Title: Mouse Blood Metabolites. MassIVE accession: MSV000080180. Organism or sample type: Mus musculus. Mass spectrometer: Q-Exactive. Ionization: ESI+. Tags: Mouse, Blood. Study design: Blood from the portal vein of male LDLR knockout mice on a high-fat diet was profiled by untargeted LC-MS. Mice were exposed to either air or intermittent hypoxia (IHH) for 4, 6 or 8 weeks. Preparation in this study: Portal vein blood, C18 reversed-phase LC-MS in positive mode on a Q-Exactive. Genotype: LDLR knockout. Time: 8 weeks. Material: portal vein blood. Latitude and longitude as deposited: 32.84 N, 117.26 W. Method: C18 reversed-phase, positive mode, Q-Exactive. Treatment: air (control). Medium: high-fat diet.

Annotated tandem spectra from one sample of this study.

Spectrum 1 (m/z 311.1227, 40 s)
70.065 / 107, 84.044 / 261 <C4H6NO+>, 112.896 / 93, 119.049 / 133 <C8H7O+>, 123.044 / 192 <C7H7O2+>, 130.050 / 172 <C5H8NO3+>, 136.076 / 999 <C8H10NO+>, 137.079 / 90, 147.046 / 161, 164.932 / 76, 165.055 / 968 <C9H9O3+>, 166.060 / 120, 174.947 / 72, 182.081 / 768 <C9H12NO3+>, 183.087 / 72, 202.086 / 148 <C12H12NO2+>, 248.092 / 113 <C13H14NO4+>, 311.123 / 119 <C14H19N2O6+ precursor>
Best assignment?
Formula C14H18N2O6, ion [M+H]+. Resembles Glutamyltyrosine (NC(CCC(=O)NC(Cc1ccc(O)cc1)C(=O)O)C(=O)O) but not peak for peak; possibly an isomer. Compound class: Carboxylic acids and derivatives.

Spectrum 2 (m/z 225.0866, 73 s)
93.070 / 44 <C7H9+>, 113.965 / 79, 131.976 / 67, 146.062 / 93, 161.071 / 142 <C9H9N2O+>, 163.087 / 343 <C9H11N2O+>, 164.071 / 113 <C9H10NO2+>, 184.972 / 52, 189.066 / 999 <C10H9N2O2+>, 190.053 / 190, 190.072 / 166, 208.062 / 40
Best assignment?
Ion C10H13N2O4+, likely [M+H]+ of C10H12N2O4; structure open. Estimated probability 0.96.

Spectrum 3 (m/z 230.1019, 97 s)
70.066 / 101 <C4H8N+>, 72.082 / 103 <C4H10N+>, 76.040 / 62 <C2H6NO2+>, 83.086 / 63 <C6H11+>, 84.960 / 65, 86.096 / 320 <C5H12N+>, 127.034 / 192, 152.071 / 999 <C8H10NO2+>, 153.075 / 63, 157.088 / 68, 168.103 / 66 <C9H14NO2+>, 175.098 / 102, 180.068 / 263, 184.100 / 223, 198.077 / 494 <C9H12NO4+>, 206.894 / 71, 212.092 / 322 <C10H14NO4+>, 214.108 / 58
Which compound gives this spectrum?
Ion C10H16NO5+, likely [M+H]+ of C10H15NO5; structure open. Estimated probability 0.95.

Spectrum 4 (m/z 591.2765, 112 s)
70.065 / 728 <C4H8N+>, 72.081 / 999 <C4H10N+>, 73.085 / 30, 86.096 / 144 <C5H12N+>, 120.082 / 37, 129.103 / 31, 169.136 / 93, 185.092 / 287 <C8H13N2O3+>, 196.062 / 125, 213.087 / 257, 217.122 / 141 <C14H17O2+>, 246.079 / 70, 263.106 / 74 <C18H15O2+>, 280.134 / 106 <C18H18NO2+>, 294.149 / 77 <C19H20NO2+>, 312.154 / 201, 427.186 / 45
What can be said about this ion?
Ion C27H39N6O9+, likely [M+H]+ of C27H38N6O9; structure open. Estimated probability 0.93.
Candidates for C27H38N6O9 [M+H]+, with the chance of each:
- CC(C)C(NC(=O)C1CCCN1C(=O)C(N)CC(=O)O)C(=O)NC(CC(N)=O)C(=O)NC(Cc1ccccc1)C(=O)O (in silico) (0.21)
- other (0.79)

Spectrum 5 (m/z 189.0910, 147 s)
67.055 / 149 <C5H7+>, 91.054 / 238 <C7H7+>, 95.049 / 164 <C6H7O+>, 105.034 / 451 <C7H5O+>, 105.070 / 174 <C8H9+>, 105.963 / 320, 107.049 / 999 <C7H7O+>, 117.070 / 179 <C9H9+>, 119.086 / 107 <C9H11+>, 121.029 / 128 <C7H5O2+>, 133.101 / 286 <C10H13+>, 139.984 / 98, 143.086 / 257 <C11H11+>, 145.065 / 247 <C10H9O+>, 161.096 / 469 <C11H13O+>, 167.979 / 127, 171.080 / 302 <C12H11O+>, 189.091 / 539 <C12H13O2+ precursor>
What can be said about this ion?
The ion is C12H13O2+. Estimated probability 0.99.

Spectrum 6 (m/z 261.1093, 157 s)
57.070 / 52 <C4H9+>, 81.071 / 21 <C6H9+>, 84.960 / 42, 89.913 / 15, 110.105 / 16, 146.005 / 19, 149.024 / 34 <C8H5O3+>, 151.076 / 22 <C9H11O2+>, 256.888 / 20, 261.109 / 999 <C13H18NaO4+ precursor>
Best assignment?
Ion C13H18NaO4+, likely [M+Na]+ of C13H18O4; structure open. Class: Benzene and substituted derivatives. This ion alone may not settle the call. Estimated probability 0.90.

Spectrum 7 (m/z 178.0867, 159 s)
58.066 / 409 <C3H8N+>, 88.022 / 119, 91.055 / 242 <C7H7+>, 105.071 / 31, 118.067 / 61, 119.049 / 999 <C8H7O+>, 120.054 / 83, 120.082 / 74, 133.103 / 85, 135.070 / 89, 146.062 / 56, 148.076 / 377 <C9H10NO+>, 150.093 / 54, 155.977 / 119, 172.954 / 80, 178.086 / 822 <C10H12NO2+ precursor>
What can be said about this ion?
The ion is C10H12NO2+. Possibly formed in the source. Estimated probability 0.97.

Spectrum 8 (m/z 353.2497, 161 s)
81.070 / 254 <C6H9+>, 95.085 / 435 <C7H11+>, 143.086 / 255 <C11H11+>, 145.101 / 397 <C11H13+>, 157.101 / 273 <C12H13+>, 159.117 / 453 <C12H15+>, 185.135 / 209, 199.148 / 226 <C15H19+>, 209.136 / 203, 225.164 / 235 <C17H21+>, 235.148 / 688 <C18H19+>, 245.154 / 355 <C16H21O2+>, 253.159 / 585 <C18H21O+>, 271.169 / 672 <C18H23O2+>, 297.184 / 347 <C20H25O2+>, 317.226 / 387 <C24H29+>, 335.236 / 474 <C24H31O+>, 353.250 / 999 <C24H33O2+ precursor>
Which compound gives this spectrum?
The ion is C24H33O2+. Class: Steroids and steroid derivatives. Estimated probability 0.99.

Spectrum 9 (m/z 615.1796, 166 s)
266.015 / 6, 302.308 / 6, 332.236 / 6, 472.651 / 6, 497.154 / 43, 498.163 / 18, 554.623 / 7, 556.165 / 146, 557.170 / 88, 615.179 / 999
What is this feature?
No annotation.

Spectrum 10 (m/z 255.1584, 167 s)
57.071 / 71 <C4H9+>, 71.086 / 77 <C5H11+>, 81.071 / 67 <C6H9+>, 83.086 / 62 <C6H11+>, 95.087 / 80 <C7H11+>, 107.087 / 58, 109.102 / 56, 121.103 / 55, 135.082 / 108, 181.086 / 233 <C10H13O3+>, 191.143 / 77 <C13H19O+>, 193.162 / 51, 195.138 / 200 <C12H19O2+>, 209.154 / 140 <C13H21O2+>, 219.139 / 82 <C14H19O2+>, 237.127 / 59, 237.148 / 999 <C14H21O3+>, 238.152 / 185
Best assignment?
Ion C14H23O4+, likely [M+H]+ of C14H22O4; structure open. Estimated probability 0.95.

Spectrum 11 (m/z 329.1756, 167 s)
69.070 / 74 <C5H9+>, 81.071 / 106 <C6H9+>, 85.028 / 810 <C4H5O2+>, 159.119 / 150, 185.099 / 188, 187.112 / 235 <C13H15O+>, 195.120 / 109, 199.115 / 110, 223.151 / 117, 237.164 / 205 <C18H21+>, 238.171 / 109 <C18H22+•>, 255.174 / 999 <C18H23O+>, 256.177 / 224, 265.163 / 137, 269.132 / 109, 271.193 / 106, 283.169 / 595 <C19H23O2+>, 284.177 / 165 <C19H24O2+•>
What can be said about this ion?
The ion is C20H25O4+. Estimated probability 0.99.

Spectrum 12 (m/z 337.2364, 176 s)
67.055 / 314 <C5H7+>, 69.070 / 514 <C5H9+>, 81.070 / 422 <C6H9+>, 91.054 / 554 <C7H7+>, 93.070 / 457 <C7H9+>, 95.086 / 293 <C7H11+>, 105.070 / 501 <C8H9+>, 117.070 / 485 <C9H9+>, 131.087 / 408, 133.103 / 257, 135.082 / 244, 143.088 / 245, 145.101 / 676 <C11H13+>, 161.098 / 245, 163.113 / 290, 283.205 / 392 <C20H27O+>, 301.215 / 999 <C20H29O2+>, 319.231 / 281
Annotation?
Ion C20H33O4+, likely [M+H]+ of C20H32O4; structure open. Estimated probability 0.74.
Candidates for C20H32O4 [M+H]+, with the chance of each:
- PGB1, CCCCCC(O)C=CC1=C(CCCCCCC(=O)O)C(=O)CC1 (0.13)
- other (0.87)

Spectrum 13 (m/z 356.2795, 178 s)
60.081 / 91 <C3H10N+>, 81.070 / 47 <C6H9+>, 83.086 / 38, 84.081 / 31, 85.028 / 999 <C4H5O2+>, 86.032 / 33, 95.086 / 51 <C7H11+>, 99.045 / 42 <C5H7O2+>, 107.086 / 44 <C8H11+>, 121.102 / 45 <C9H13+>, 135.118 / 53 <C10H15+>, 147.118 / 41, 177.165 / 36, 297.210 / 56, 356.280 / 523 <C20H38NO4+ precursor>
Identity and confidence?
The ion is C20H38NO4+. Class: Fatty Acyls. Estimated probability 1.00.

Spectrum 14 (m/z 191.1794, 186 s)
55.055 / 57 <C4H7+>, 57.071 / 61 <C4H9+>, 69.070 / 67 <C5H9+>, 83.086 / 178 <C6H11+>, 93.070 / 132 <C7H9+>, 95.086 / 65 <C7H11+>, 105.963 / 197, 107.085 / 229 <C8H11+>, 107.960 / 144, 109.101 / 65 <C8H13+>, 119.086 / 110 <C9H11+>, 121.101 / 260 <C9H13+>, 135.117 / 999 <C10H15+>, 136.121 / 100, 149.082 / 147, 149.133 / 95 <C11H17+>, 151.098 / 74, 191.180 / 264 <C14H23+ precursor>
Which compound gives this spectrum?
The ion is C14H23+. Estimated probability 1.00.

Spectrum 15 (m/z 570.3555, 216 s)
60.081 / 59 <C3H10N+>, 86.097 / 220 <C5H12N+>, 104.107 / 869 <C5H14NO+>, 105.110 / 53, 125.000 / 77 <C2H6O4P+>, 184.074 / 999 <C5H15NO4P+>, 185.077 / 61, 387.289 / 36, 570.354 / 61 <C30H53NO7P+ precursor>
Best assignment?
Ion C30H53NO7P+, likely [M+H]+ of C30H52NO7P; structure open. Class: Glycerophospholipids. Estimated probability 0.99.

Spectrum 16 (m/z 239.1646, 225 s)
123.081 / 46 <C8H11O+>, 161.132 / 36, 179.143 / 999 <C12H19O+>, 180.147 / 165, 193.159 / 90 <C13H21O+>, 221.154 / 36, 239.164 / 333 <C14H23O3+ precursor>
Annotation?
The ion is C14H23O3+. Estimated probability 1.00.

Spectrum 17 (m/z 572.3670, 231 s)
60.081 / 55, 86.096 / 204, 88.039 / 40, 104.107 / 734 <C5H14NO+>, 105.110 / 43, 125.000 / 75 <C2H6O4P+>, 184.074 / 999 <C5H15NO4P+>, 185.077 / 72, 389.305 / 31 <C25H41O3+>, 572.369 / 56 <C30H55NO7P+ precursor>
What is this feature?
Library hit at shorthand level: LPC 22:4 | C30H54NO7P | [M+H]+. Belongs to lysophosphatidylcholine.

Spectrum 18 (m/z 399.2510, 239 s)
55.055 / 325 <C4H7+>, 57.070 / 796 <C4H9+ (*CCCC)>, 59.050 / 72 <C3H7O+>, 60.081 / 71, 83.086 / 370 <C6H11+>, 85.029 / 631 <C4H5O2+>, 98.984 / 156 <H4O4P+>, 101.096 / 507 <C6H13O+ (*CCOCCCC)>, 125.000 / 58 <C2H6O4P+>, 143.011 / 180 <C2H8O5P+>, 184.074 / 48, 199.073 / 999 <C6H16O5P+>, 200.077 / 83, 299.161 / 352 <C12H28O6P+ (*OP(=O)(OCCOCCCC)OCCOCCCC)>, 300.165 / 53, 341.179 / 367, 342.183 / 68, 359.190 / 207
Which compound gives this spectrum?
Best structure, with high confidence: Tri(butoxyethyl)phosphate, CCCCOCCOP(=O)(OCCOCCCC)OCCOCCCC (C18H39O7P, [M+H]+). Class: Organic phosphoric acids and derivatives. Estimated probability 0.92.
Candidates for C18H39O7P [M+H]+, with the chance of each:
- Tri(butoxyethyl)phosphate, CCCCOCCOP(=O)(OCCOCCCC)OCCOCCCC (0.92)
- other (0.08)

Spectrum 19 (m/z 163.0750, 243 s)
54.034 / 50, 81.045 / 45, 82.053 / 47, 83.049 / 32, 105.034 / 999 <C7H5O+>, 106.037 / 101, 113.964 / 64, 117.055 / 44, 122.072 / 89, 123.080 / 55, 131.974 / 43, 136.087 / 34, 163.075 / 281 <C10H11O2+ precursor>
Best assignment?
Ion C10H11O2+, likely [M+H]+ of C10H10O2; structure open. Estimated probability 0.97.
Candidates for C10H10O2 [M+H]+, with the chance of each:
- Allyl benzoate, C=CCOC(=O)c1ccccc1 (0.35)
- 3-oxatricyclo[5.2.1.01,5]dec-8-en-2-ylidenemethanone, O=C=C1OCC2CC3C=CC12C3 (0.15)
- Benzoylacetone, CC(=O)CC(=O)c1ccccc1 (0.13)
- other (0.37)

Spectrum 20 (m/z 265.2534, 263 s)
55.055 / 218 <C4H7+>, 57.071 / 267 <C4H9+>, 67.055 / 318 <C5H7+>, 69.070 / 677 <C5H9+>, 81.070 / 610 <C6H9+>, 83.086 / 373 <C6H11+>, 85.102 / 194 <C6H13+>, 93.071 / 300 <C7H9+>, 95.086 / 710 <C7H11+>, 97.101 / 513 <C7H13+>, 109.101 / 411 <C8H13+>, 111.118 / 213, 121.103 / 436, 135.117 / 469 <C10H15+>, 149.135 / 252, 223.151 / 119, 247.242 / 460 <C18H31+>, 265.252 / 999 <C18H33O+ precursor>
Annotation?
Ion C18H33O+, likely [M+H-H2O]+ of C18H34O2; structure open. Class: Fatty Acyls. Estimated probability 0.93.

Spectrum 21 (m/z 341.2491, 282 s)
67.055 / 460 <C5H7+>, 79.054 / 411 <C6H7+>, 81.070 / 694 <C6H9+>, 91.055 / 587 <C7H7+>, 93.070 / 593 <C7H9+>, 105.070 / 624 <C8H9+>, 117.071 / 484, 119.086 / 690 <C9H11+>, 129.070 / 430 <C10H9+>, 131.086 / 856 <C10H11+>, 133.101 / 734 <C10H13+>, 143.086 / 473 <C11H11+>, 145.101 / 797 <C11H13+>, 147.117 / 545 <C11H15+>, 159.117 / 717 <C12H15+>, 171.119 / 456, 184.074 / 524, 341.247 / 999 <C23H33O2+ precursor>
What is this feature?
Formula only (level 4): ion C23H33O2+; adduct uncertain.

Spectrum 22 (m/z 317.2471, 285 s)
67.055 / 649 <C5H7+>, 81.070 / 720 <C6H9+>, 91.054 / 559 <C7H7+>, 93.070 / 357 <C7H9+>, 95.085 / 570 <C7H11+>, 105.070 / 912 <C8H9+>, 117.070 / 382 <C9H9+>, 119.086 / 553 <C9H11+>, 129.070 / 414 <C10H9+>, 131.086 / 952 <C10H11+>, 133.101 / 381 <C10H13+>, 145.101 / 589 <C11H13+>, 157.101 / 465 <C12H13+>, 183.117 / 472, 201.128 / 449 <C14H17O+>, 267.210 / 372 <C20H27+>, 285.221 / 563 <C20H29O+>, 317.247 / 999 <C21H33O2+ precursor>
Which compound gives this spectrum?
The ion is C21H33O2+. Estimated probability 1.00.

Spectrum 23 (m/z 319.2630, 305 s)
81.070 / 542 <C6H9+>, 91.054 / 412 <C7H7+>, 93.071 / 589 <C7H9+>, 95.085 / 415 <C7H11+>, 105.070 / 812 <C8H9+>, 107.085 / 380 <C8H11+>, 119.086 / 890 <C9H11+>, 121.101 / 610 <C9H13+>, 131.087 / 382, 133.101 / 999 <C10H13+>, 147.117 / 718 <C11H15+>, 161.096 / 517 <C11H13O+>, 171.119 / 343, 175.112 / 564 <C12H15O+>, 203.183 / 344, 245.226 / 404 <C18H29+>, 287.236 / 749 <C20H31O+>, 319.262 / 759 <C21H35O2+ precursor>
Which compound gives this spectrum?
The ion is C21H35O2+. Estimated probability 0.99.

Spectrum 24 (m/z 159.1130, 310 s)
59.061 / 175 <C2H7N2+>, 70.065 / 344 <C4H8N+>, 72.081 / 999 <C4H10N+>, 79.029 / 174 <C4H3N2+>, 87.055 / 233 <C3H7N2O+>, 93.045 / 171 <C5H5N2+>, 98.060 / 172 <C5H8NO+>, 98.096 / 212 <C6H12N+>, 100.076 / 292 <C5H10NO+>, 113.107 / 256 <C6H13N2+>, 114.091 / 295 <C6H12NO+>, 115.087 / 346 <C5H11N2O+>, 116.071 / 361 <C5H10NO2+>, 120.056 / 578, 138.066 / 213, 141.102 / 172 <C7H13N2O+>, 143.118 / 198, 159.115 / 172
Annotation?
Ion C7H15N2O2+, likely [M+H]+ of C7H14N2O2; structure open. Estimated probability 0.95.
Candidates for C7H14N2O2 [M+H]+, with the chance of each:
- CC(=O)C(=O)NCCCCN (in silico) (0.15)
- CC(=N)CCCC(N)C(=O)O (in silico) (0.03)
- other (0.82)

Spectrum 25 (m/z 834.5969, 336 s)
57.070 / 49 <C4H9+>, 67.055 / 72 <C5H7+>, 69.070 / 36, 71.086 / 42 <C5H11+>, 79.054 / 50 <C6H7+>, 81.070 / 93 <C6H9+>, 86.096 / 493 <C5H12N+>, 91.054 / 37, 93.070 / 73 <C7H9+>, 95.086 / 89 <C7H11+>, 109.101 / 45 <C8H13+>, 125.000 / 47 <C2H6O4P+>, 146.982 / 789, 184.073 / 999 <C5H15NO4P+>, 185.077 / 56, 649.515 / 35, 651.531 / 99, 652.527 / 43
Best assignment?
Lipid PC 40:6 (C48H84NO8P, [M+H]+); chains and positions are not fixed. Estimated probability 0.93.

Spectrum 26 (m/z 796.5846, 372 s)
86.096 / 177 <C5H12N+>, 125.000 / 43 <C2H6O4P+>, 146.982 / 109, 184.074 / 999 <C5H15NO4P+>, 185.077 / 57
Best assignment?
Best ion formula, uncertain: C45H83NO8P+.

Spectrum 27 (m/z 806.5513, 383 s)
86.096 / 208 <C5H12N+>, 125.000 / 55 <C2H6O4P+>, 146.982 / 178, 184.074 / 999 <C5H15NO4P+>
Annotation?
The ion is C42H81NO11P+. Class: Glycerophospholipids. Estimated probability 0.96.

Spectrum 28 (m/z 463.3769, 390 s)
57.070 / 380 <C4H9+>, 69.070 / 166 <C5H9+>, 71.086 / 327 <C5H11+>, 83.086 / 173 <C6H11+>, 85.101 / 248 <C6H13+>, 95.085 / 142 <C7H11+>, 97.101 / 148 <C7H13+>, 123.081 / 123 <C8H11O+>, 125.060 / 133 <C7H9O2+>, 127.075 / 655 <C7H11O2+>, 139.075 / 999 <C8H11O2+>, 177.091 / 189 <C11H13O2+>, 319.298 / 126 <C22H39O+>, 347.331 / 212 <C24H43O+>, 417.375 / 157 <C28H49O2+>, 445.368 / 464 <C29H49O3+>, 446.371 / 213, 463.378 / 479 <C29H51O4+ precursor>
Best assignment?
The ion is C29H51O4+. Estimated probability 0.98.
